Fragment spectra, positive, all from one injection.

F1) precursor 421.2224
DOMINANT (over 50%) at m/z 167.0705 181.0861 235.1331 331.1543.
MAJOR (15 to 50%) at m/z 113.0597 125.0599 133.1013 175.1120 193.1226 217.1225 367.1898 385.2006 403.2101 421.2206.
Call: The ion is C23H33O7+. Confidence 0.99. Eluted at 8.8 min.
Annotated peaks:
- 113.0597 = C6H9O2+
- 125.0599 = C7H9O2+
- 167.0705 = C9H11O3+
- 175.1120 = C12H15O+
- 181.0861 = C10H13O3+
- 193.1226 = C12H17O2+
- 217.1225 = C14H17O2+
- 235.1331 = C14H19O3+
- 331.1543 = C19H23O5+
- 367.1898 = C23H27O4+
- 385.2006 = C23H29O5+
- 421.2206 = precursor

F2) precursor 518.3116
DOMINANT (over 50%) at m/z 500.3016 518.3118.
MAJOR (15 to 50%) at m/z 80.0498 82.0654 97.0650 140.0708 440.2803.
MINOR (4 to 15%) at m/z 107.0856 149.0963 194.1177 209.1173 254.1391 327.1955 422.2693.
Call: The ion is C29H44NO7+. Confidence 0.98. Eluted at 8.9 min.
Annotated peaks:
- 80.0498 = C5H6N+
- 82.0654 = C5H8N+
- 97.0650 = C6H9O+
- 107.0856 = C8H11+
- 140.0708 = C7H10NO2+
- 194.1177 = C11H16NO2+
- 209.1173 = C12H17O3+
- 254.1391 = C13H20NO4+
- 327.1955 = C21H27O3+
- 422.2693 = C27H36NO3+
- 440.2803 = C27H38NO4+
- 500.3016 = C29H42NO6+
- 518.3118 = precursor

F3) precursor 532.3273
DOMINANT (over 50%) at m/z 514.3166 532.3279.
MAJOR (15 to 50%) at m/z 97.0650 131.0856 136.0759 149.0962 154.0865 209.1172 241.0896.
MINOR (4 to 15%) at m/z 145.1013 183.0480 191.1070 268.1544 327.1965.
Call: C30H46NO7+; most likely C30H45NO7 as [M+H]+. No structure assigned. Confidence 0.81. Eluted at 8.9 min.
Annotated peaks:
- 97.0650 = C6H9O+
- 136.0759 = C8H10NO+
- 154.0865 = C8H12NO2+
- 191.1070 = C12H15O2+
- 209.1172 = C12H17O3+
- 241.0896 = C18H11N+•
- 268.1544 = C14H22NO4+
- 327.1965 = C21H27O3+
- 514.3166 = C30H44NO6+
- 532.3279 = precursor

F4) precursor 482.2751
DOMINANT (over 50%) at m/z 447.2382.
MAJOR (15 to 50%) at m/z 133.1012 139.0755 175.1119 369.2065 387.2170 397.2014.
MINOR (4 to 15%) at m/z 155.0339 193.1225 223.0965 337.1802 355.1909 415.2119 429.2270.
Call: C25H40NO8+; most likely C25H36O8 as [M+NH4]+. No structure assigned. Confidence 0.98. Eluted at 8.9 min.
Annotated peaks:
- 139.0755 = C8H11O2+
- 155.0339 = C7H7O4+
- 175.1119 = C12H15O+
- 193.1225 = C12H17O2+
- 223.0965 = C12H15O4+
- 337.1802 = C22H25O3+
- 355.1909 = C22H27O4+
- 369.2065 = C23H29O4+
- 387.2170 = C23H31O5+
- 397.2014 = C24H29O5+
- 415.2119 = C24H31O6+
- 429.2270 = C25H33O6+
- 447.2382 = C25H35O7+

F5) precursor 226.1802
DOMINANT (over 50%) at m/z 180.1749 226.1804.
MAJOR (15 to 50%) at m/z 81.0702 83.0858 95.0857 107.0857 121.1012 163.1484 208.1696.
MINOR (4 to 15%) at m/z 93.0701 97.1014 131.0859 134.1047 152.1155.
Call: The ion is C13H24NO2+. Confidence 1.00. Eluted at 9.0 min.
Annotated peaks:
- 81.0702 = C6H9+
- 83.0858 = C6H11+
- 93.0701 = C7H9+
- 95.0857 = C7H11+
- 97.1014 = C7H13+
- 107.0857 = C8H11+
- 163.1484 = C12H19+
- 180.1749 = C12H22N+
- 208.1696 = C13H22NO+
- 226.1804 = precursor

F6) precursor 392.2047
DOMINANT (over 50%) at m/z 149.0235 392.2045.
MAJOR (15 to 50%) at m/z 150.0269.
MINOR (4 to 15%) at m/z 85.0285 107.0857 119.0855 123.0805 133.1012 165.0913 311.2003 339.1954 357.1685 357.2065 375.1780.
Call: The ion is C19H31NNaO6+. This ion alone may not settle the call. Confidence 0.94. Eluted at 9.0 min.
Annotated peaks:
- 85.0285 = C4H5O2+
- 107.0857 = C8H11+
- 119.0855 = C9H11+
- 123.0805 = C8H11O+
- 149.0235 = C8H5O3+
- 165.0913 = C10H13O2+
- 375.1780 = C19H28NaO6+
- 392.2045 = precursor

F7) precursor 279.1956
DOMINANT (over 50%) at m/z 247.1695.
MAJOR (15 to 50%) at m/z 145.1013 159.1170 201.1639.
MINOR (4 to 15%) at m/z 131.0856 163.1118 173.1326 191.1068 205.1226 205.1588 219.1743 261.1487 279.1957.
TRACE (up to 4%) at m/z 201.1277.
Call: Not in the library, but it fragments like Methyl jasmonate (CCC=CCC1C(=O)CCC1CC(=O)OC) offset by +54.0470 = +C4H6. Likely C17H26O3, observed as [M+H]+. The link is tentative. Eluted at 9.1 min.
Annotated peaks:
- 159.1170 = C12H15+
- 163.1118 = C11H15O+
- 173.1326 = C13H17+
- 191.1068 = C12H15O2+
- 201.1639 = C15H21+
- 205.1226 = C13H17O2+
- 205.1588 = C14H21O+
- 219.1743 = C15H23O+
- 247.1695 = C16H23O2+
- 279.1957 = precursor

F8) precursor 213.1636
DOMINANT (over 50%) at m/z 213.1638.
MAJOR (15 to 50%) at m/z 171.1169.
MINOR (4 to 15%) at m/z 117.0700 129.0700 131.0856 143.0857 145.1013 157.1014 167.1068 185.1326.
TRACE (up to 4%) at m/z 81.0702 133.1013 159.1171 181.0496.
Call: The ion is C16H21+. Confidence 1.00. Eluted at 9.1 min.
Annotated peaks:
- 81.0702 = C6H9+
- 117.0700 = C9H9+
- 129.0700 = C10H9+
- 143.0857 = C11H11+
- 157.1014 = C12H13+
- 159.1171 = C12H15+
- 171.1169 = C13H15+
- 185.1326 = C14H17+
- 213.1638 = precursor

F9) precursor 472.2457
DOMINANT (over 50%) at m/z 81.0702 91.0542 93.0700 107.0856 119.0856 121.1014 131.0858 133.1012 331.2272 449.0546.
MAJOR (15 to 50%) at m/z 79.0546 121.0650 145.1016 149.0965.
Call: Fragments are those of a lysophosphatidylethanolamine. Mass fits LPE 18:5, C23H38NO7P, as [M+H]+. Eluted at 9.2 min.
Annotated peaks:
- 79.0546 = C6H7+
- 81.0702 = C6H9+
- 91.0542 = C7H7+
- 93.0700 = C7H9+
- 107.0856 = C8H11+
- 119.0856 = C9H11+
- 121.0650 = C8H9O+
- 331.2272 = C21H31O3+

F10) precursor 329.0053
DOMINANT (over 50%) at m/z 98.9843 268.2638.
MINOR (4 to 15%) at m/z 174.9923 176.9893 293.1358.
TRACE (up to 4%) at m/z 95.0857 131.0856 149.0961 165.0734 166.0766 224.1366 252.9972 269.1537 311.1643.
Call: Not annotated. Eluted at 9.3 min.

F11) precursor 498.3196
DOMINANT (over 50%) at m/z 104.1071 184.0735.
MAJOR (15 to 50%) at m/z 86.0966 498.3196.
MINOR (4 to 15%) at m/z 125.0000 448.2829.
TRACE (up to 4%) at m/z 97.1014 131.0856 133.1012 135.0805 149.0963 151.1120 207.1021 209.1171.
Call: C23H49NO8P+; most likely C23H48NO8P as [M+H]+. No structure assigned. Confidence 0.96. Eluted at 9.3 min.
Annotated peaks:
- 86.0966 = C5H12N+
- 104.1071 = C5H14NO+
- 125.0000 = C2H6O4P+
- 184.0735 = C5H15NO4P+
- 448.2829 = C22H43NO6P+
- 498.3196 = precursor

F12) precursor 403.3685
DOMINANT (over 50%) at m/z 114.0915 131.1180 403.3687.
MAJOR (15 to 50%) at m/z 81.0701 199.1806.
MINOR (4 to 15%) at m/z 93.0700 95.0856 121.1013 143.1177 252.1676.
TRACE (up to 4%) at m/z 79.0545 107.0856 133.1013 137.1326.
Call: C26H47N2O+; most likely C26H46N2O as [M+H]+. No structure assigned. Confidence 0.99. Eluted at 9.3 min.
Annotated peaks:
- 81.0701 = C6H9+
- 93.0700 = C7H9+
- 95.0856 = C7H11+
- 114.0915 = C6H12NO+
- 131.1180 = C6H15N2O+
- 143.1177 = C7H15N2O+
- 199.1806 = C11H23N2O+
- 403.3687 = precursor
Candidates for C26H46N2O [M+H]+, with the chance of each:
- CC(=O)NCCCCN(CC=C(C)C)CC=C(C)CCC=C(C)CCC=C(C)C (in silico), p=16%
- something else, p=84%

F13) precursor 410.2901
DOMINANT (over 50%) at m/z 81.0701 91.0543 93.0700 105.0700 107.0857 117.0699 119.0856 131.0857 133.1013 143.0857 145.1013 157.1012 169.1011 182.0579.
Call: C23H40NO5+; most likely C23H36O5 as [M+NH4]+. No structure assigned. Confidence 0.94. Eluted at 9.4 min.
Annotated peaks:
- 81.0701 = C6H9+
- 91.0543 = C7H7+
- 93.0700 = C7H9+
- 105.0700 = C8H9+
- 107.0857 = C8H11+
- 117.0699 = C9H9+
- 119.0856 = C9H11+
- 143.0857 = C11H11+
- 157.1012 = C12H13+
- 169.1011 = C13H13+
- 182.0579 = C9H10O4+•

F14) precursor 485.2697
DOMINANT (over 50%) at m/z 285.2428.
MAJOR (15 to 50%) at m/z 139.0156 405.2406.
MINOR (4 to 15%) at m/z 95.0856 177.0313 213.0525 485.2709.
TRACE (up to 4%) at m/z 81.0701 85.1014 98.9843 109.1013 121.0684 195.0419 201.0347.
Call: Unassigned. Eluted at 9.5 min.

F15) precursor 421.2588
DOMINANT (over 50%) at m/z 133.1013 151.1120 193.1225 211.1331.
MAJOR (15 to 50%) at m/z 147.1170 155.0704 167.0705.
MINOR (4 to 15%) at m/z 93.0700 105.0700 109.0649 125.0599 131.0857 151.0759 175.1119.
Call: The ion is C24H37O6+. Confidence 1.00. Eluted at 9.6 min.
Annotated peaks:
- 93.0700 = C7H9+
- 105.0700 = C8H9+
- 109.0649 = C7H9O+
- 125.0599 = C7H9O2+
- 147.1170 = C11H15+
- 151.0759 = C9H11O2+
- 151.1120 = C10H15O+
- 155.0704 = C8H11O3+
- 167.0705 = C9H11O3+
- 175.1119 = C12H15O+
- 193.1225 = C12H17O2+
- 211.1331 = C12H19O3+

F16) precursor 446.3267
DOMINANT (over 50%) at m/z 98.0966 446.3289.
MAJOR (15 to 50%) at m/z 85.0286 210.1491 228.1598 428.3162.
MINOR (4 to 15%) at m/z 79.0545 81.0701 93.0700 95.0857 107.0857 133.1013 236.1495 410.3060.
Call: The ion is C27H44NO4+. Confidence 0.99. Eluted at 9.6 min.
Annotated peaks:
- 79.0545 = C6H7+
- 81.0701 = C6H9+
- 85.0286 = C4H5O2+
- 93.0700 = C7H9+
- 95.0857 = C7H11+
- 98.0966 = C6H12N+
- 107.0857 = C8H11+
- 210.1491 = C12H20NO2+
- 228.1598 = C12H22NO3+
- 410.3060 = C27H40NO2+
- 428.3162 = C27H42NO3+
- 446.3289 = precursor

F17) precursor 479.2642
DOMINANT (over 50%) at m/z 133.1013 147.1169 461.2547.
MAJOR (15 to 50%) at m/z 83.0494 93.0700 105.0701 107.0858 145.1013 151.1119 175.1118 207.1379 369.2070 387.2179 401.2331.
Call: The ion is C26H39O8+. Confidence 0.99. Eluted at 9.6 min.
Annotated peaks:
- 83.0494 = C5H7O+
- 93.0700 = C7H9+
- 105.0701 = C8H9+
- 107.0858 = C8H11+
- 147.1169 = C11H15+
- 151.1119 = C10H15O+
- 175.1118 = C12H15O+
- 207.1379 = C13H19O2+
- 369.2070 = C23H29O4+
- 387.2179 = C23H31O5+
- 401.2331 = C24H33O5+
- 461.2547 = C26H37O7+

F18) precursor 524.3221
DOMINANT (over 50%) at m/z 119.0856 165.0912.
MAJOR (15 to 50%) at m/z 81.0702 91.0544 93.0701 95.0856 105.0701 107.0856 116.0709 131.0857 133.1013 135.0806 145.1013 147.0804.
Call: The ion is C28H46NO8+. Confidence 0.99. Eluted at 9.7 min.
Annotated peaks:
- 81.0702 = C6H9+
- 91.0544 = C7H7+
- 93.0701 = C7H9+
- 95.0856 = C7H11+
- 105.0701 = C8H9+
- 107.0856 = C8H11+
- 116.0709 = C5H10NO2+
- 119.0856 = C9H11+
- 135.0806 = C9H11O+
- 147.0804 = C10H11O+
- 165.0912 = C10H13O2+

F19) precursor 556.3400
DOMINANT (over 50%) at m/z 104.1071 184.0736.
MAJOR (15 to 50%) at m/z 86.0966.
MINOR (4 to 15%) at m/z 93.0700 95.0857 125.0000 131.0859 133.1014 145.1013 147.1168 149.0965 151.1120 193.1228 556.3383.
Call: LPC 21:5, C29H50NO7P, [M+H]+; lysophosphatidylcholine by its class-specific fragments. Eluted at 9.8 min.
Annotated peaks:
- 86.0966 = C5H12N+
- 93.0700 = C7H9+
- 95.0857 = C7H11+
- 104.1071 = C5H14NO+
- 125.0000 = C2H6O4P+
- 147.1168 = C11H15+
- 151.1120 = C10H15O+
- 184.0736 = C5H15NO4P+
- 193.1228 = C12H17O2+
- 556.3383 = precursor

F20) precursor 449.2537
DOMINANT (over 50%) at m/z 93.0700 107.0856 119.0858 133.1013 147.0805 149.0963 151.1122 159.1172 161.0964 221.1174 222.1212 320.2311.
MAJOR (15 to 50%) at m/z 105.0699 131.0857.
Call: The ion is C25H37O7+. Confidence 1.00. Eluted at 9.9 min.
Annotated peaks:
- 93.0700 = C7H9+
- 105.0699 = C8H9+
- 107.0856 = C8H11+
- 119.0858 = C9H11+
- 147.0805 = C10H11O+
- 151.1122 = C10H15O+
- 159.1172 = C12H15+
- 161.0964 = C11H13O+
- 221.1174 = C13H17O3+

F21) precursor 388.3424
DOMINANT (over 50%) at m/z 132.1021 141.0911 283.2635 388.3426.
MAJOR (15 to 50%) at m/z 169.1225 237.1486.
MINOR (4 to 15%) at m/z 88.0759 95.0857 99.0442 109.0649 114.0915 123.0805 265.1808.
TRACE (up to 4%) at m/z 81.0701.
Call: C22H46NO4+; most likely C22H45NO4 as [M+H]+. No structure assigned. Confidence 0.90. Eluted at 9.9 min.
Annotated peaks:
- 88.0759 = C4H10NO+
- 95.0857 = C7H11+
- 99.0442 = C5H7O2+
- 109.0649 = C7H9O+
- 114.0915 = C6H12NO+
- 123.0805 = C8H11O+
- 132.1021 = C6H14NO2+
- 141.0911 = C8H13O2+
- 169.1225 = C10H17O2+
- 283.2635 = C18H35O2+
- 388.3426 = precursor
Candidates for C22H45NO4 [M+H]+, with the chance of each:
- 2-[bis(2-hydroxyethyl)amino]ethyl hexadecanoate, CCCCCCCCCCCCCCCC(=O)OCCN(CCO)CCO, p=43%
- something else, p=57%

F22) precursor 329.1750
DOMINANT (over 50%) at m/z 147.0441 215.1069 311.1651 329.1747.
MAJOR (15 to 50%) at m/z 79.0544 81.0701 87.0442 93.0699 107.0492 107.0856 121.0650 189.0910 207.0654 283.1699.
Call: The ion is C20H25O4+. Confidence 1.00. Eluted at 10.0 min.
Annotated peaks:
- 79.0544 = C6H7+
- 81.0701 = C6H9+
- 87.0442 = C4H7O2+
- 93.0699 = C7H9+
- 107.0492 = C7H7O+
- 107.0856 = C8H11+
- 121.0650 = C8H9O+
- 147.0441 = C9H7O2+
- 189.0910 = C12H13O2+
- 207.0654 = C11H11O4+
- 215.1069 = C14H15O2+
- 283.1699 = C19H23O2+
- 311.1651 = C20H23O3+
- 329.1747 = precursor

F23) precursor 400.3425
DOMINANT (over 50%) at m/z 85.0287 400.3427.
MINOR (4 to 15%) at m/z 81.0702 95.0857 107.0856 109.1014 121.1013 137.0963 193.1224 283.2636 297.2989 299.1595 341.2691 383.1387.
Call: Level 3: CAR 16:0 | C23H45NO4 | [M+H]+. Eluted at 10.0 min.
Annotated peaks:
- 81.0702 = C6H9+
- 85.0287 = C4H5O2+
- 95.0857 = C7H11+
- 107.0856 = C8H11+
- 109.1014 = C8H13+
- 137.0963 = C9H13O+
- 193.1224 = C12H17O2+
- 283.2636 = C18H35O2+
- 341.2691 = C20H37O4+
- 400.3427 = precursor

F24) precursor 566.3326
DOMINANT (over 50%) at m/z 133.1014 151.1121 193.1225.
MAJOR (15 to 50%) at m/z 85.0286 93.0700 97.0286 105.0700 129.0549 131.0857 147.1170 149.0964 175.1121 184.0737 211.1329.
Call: C30H48NO9+; most likely C30H44O9 as [M+NH4]+. No structure assigned. Confidence 0.96. Eluted at 10.0 min.
Annotated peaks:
- 85.0286 = C4H5O2+
- 93.0700 = C7H9+
- 97.0286 = C5H5O2+
- 105.0700 = C8H9+
- 129.0549 = C6H9O3+
- 147.1170 = C11H15+
- 151.1121 = C10H15O+
- 175.1121 = C12H15O+
- 184.0737 = C9H12O4+•
- 193.1225 = C12H17O2+
- 211.1329 = C12H19O3+

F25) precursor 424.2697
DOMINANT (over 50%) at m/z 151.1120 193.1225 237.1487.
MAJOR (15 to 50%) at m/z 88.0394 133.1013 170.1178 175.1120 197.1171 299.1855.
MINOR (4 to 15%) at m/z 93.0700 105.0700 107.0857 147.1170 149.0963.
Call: The ion is C23H38NO6+. Confidence 0.96. Eluted at 10.0 min.
Annotated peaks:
- 88.0394 = C3H6NO2+
- 93.0700 = C7H9+
- 105.0700 = C8H9+
- 107.0857 = C8H11+
- 147.1170 = C11H15+
- 151.1120 = C10H15O+
- 170.1178 = C9H16NO2+
- 175.1120 = C12H15O+
- 193.1225 = C12H17O2+
- 197.1171 = C11H17O3+
- 237.1487 = C14H21O3+
- 299.1855 = C16H27O5+

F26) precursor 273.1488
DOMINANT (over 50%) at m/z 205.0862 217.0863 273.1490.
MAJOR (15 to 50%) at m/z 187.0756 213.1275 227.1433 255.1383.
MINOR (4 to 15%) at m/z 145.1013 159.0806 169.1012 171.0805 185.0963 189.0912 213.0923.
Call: The ion is C17H21O3+. Confidence 1.00. Eluted at 10.0 min.
Annotated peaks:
- 159.0806 = C11H11O+
- 169.1012 = C13H13+
- 171.0805 = C12H11O+
- 185.0963 = C13H13O+
- 187.0756 = C12H11O2+
- 189.0912 = C12H13O2+
- 205.0862 = C12H13O3+
- 213.1275 = C15H17O+
- 217.0863 = C13H13O3+
- 227.1433 = C16H19O+
- 255.1383 = C17H19O2+
- 273.1490 = precursor

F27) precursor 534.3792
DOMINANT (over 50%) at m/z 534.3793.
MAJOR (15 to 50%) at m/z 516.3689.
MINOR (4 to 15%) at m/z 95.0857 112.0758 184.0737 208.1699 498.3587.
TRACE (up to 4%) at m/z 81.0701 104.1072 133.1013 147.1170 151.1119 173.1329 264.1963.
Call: The ion is C31H52NO6+. Confidence 0.97. Eluted at 10.1 min.
Annotated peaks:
- 81.0701 = C6H9+
- 95.0857 = C7H11+
- 104.1072 = C5H14NO+
- 112.0758 = C6H10NO+
- 147.1170 = C11H15+
- 151.1119 = C10H15O+
- 173.1329 = C13H17+
- 184.0737 = C9H12O4+•
- 208.1699 = C13H22NO+
- 264.1963 = C16H26NO2+
- 498.3587 = C31H48NO4+
- 516.3689 = C31H50NO5+
- 534.3793 = precursor

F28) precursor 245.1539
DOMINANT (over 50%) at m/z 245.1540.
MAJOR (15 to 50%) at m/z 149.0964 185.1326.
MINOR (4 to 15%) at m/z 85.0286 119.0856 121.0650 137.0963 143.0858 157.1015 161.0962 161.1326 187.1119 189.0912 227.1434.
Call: The ion is C16H21O2+. Confidence 1.00. Eluted at 10.1 min.
Annotated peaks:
- 85.0286 = C4H5O2+
- 119.0856 = C9H11+
- 121.0650 = C8H9O+
- 137.0963 = C9H13O+
- 143.0858 = C11H11+
- 157.1015 = C12H13+
- 161.0962 = C11H13O+
- 161.1326 = C12H17+
- 185.1326 = C14H17+
- 187.1119 = C13H15O+
- 189.0912 = C12H13O2+
- 227.1434 = C16H19O+
- 245.1540 = precursor

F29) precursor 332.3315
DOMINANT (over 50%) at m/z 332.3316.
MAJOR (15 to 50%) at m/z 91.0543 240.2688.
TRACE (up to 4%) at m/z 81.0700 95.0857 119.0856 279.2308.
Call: The ion is C23H42N+. Likely class: Benzene and substituted derivatives. Confidence 1.00. Eluted at 10.1 min.
Annotated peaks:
- 91.0543 = C7H7+
- 240.2688 = C16H34N+
- 332.3316 = precursor

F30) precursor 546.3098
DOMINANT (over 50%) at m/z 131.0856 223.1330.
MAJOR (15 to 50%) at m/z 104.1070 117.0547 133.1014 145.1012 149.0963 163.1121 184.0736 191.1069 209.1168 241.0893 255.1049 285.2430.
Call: The ion is C27H48NO8S+. Confidence 0.99. Eluted at 10.1 min.
Annotated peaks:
- 117.0547 = C5H9O3+
- 163.1121 = C11H15O+
- 184.0736 = C9H12O4+•
- 191.1069 = C12H15O2+
- 209.1168 = C12H17O3+
- 223.1330 = C13H19O3+
- 241.0893 = C12H17O3S+
- 255.1049 = C13H19O3S+
- 285.2430 = C17H33O3+

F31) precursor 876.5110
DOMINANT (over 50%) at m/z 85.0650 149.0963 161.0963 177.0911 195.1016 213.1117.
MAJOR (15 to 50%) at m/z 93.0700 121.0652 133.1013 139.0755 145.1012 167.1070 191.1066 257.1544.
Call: The ion is C47H74NO14+. Confidence 1.00. Eluted at 10.1 min.
Annotated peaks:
- 85.0650 = C5H9O+
- 93.0700 = C7H9+
- 121.0652 = C8H9O+
- 139.0755 = C8H11O2+
- 161.0963 = C11H13O+
- 167.1070 = C10H15O2+
- 177.0911 = C11H13O2+
- 191.1066 = C12H15O2+
- 195.1016 = C11H15O3+
- 213.1117 = C11H17O4+
- 257.1544 = C17H21O2+

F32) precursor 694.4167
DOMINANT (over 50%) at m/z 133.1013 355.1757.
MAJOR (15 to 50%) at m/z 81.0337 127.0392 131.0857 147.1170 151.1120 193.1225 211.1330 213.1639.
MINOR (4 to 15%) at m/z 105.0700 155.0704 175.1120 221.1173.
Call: C37H60NO11+; most likely C37H56O11 as [M+NH4]+. No structure assigned. Confidence 0.98. Eluted at 10.1 min.
Annotated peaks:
- 81.0337 = C5H5O+
- 105.0700 = C8H9+
- 127.0392 = C6H7O3+
- 147.1170 = C11H15+
- 151.1120 = C10H15O+
- 155.0704 = C8H11O3+
- 175.1120 = C12H15O+
- 193.1225 = C12H17O2+
- 211.1330 = C12H19O3+
- 213.1639 = C16H21+
- 221.1173 = C13H17O3+
- 355.1757 = C18H27O7+

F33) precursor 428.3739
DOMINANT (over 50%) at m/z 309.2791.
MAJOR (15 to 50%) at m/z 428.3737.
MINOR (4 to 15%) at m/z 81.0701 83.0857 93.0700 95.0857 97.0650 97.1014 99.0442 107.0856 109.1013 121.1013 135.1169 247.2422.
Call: The ion is C25H50NO4+. Confidence 0.91. Eluted at 10.2 min.
Annotated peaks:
- 81.0701 = C6H9+
- 83.0857 = C6H11+
- 93.0700 = C7H9+
- 95.0857 = C7H11+
- 97.0650 = C6H9O+
- 97.1014 = C7H13+
- 99.0442 = C5H7O2+
- 107.0856 = C8H11+
- 109.1013 = C8H13+
- 135.1169 = C10H15+
- 309.2791 = C20H37O2+
- 428.3737 = precursor

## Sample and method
Source given for the study: Ocean Environmental Samples
Instrument: Q Exactive
Study design: Ocean environmental samples from a CCE P2107 cruise were analysed by LC-MS on a Q Exactive, with domoic acid and related toxin standards.
Method: Q Exactive
Setting: ocean, CCE P2107 cruise
Title: 220420 CCEP2107JA EnvMetabOrbi
Tags: Ocean
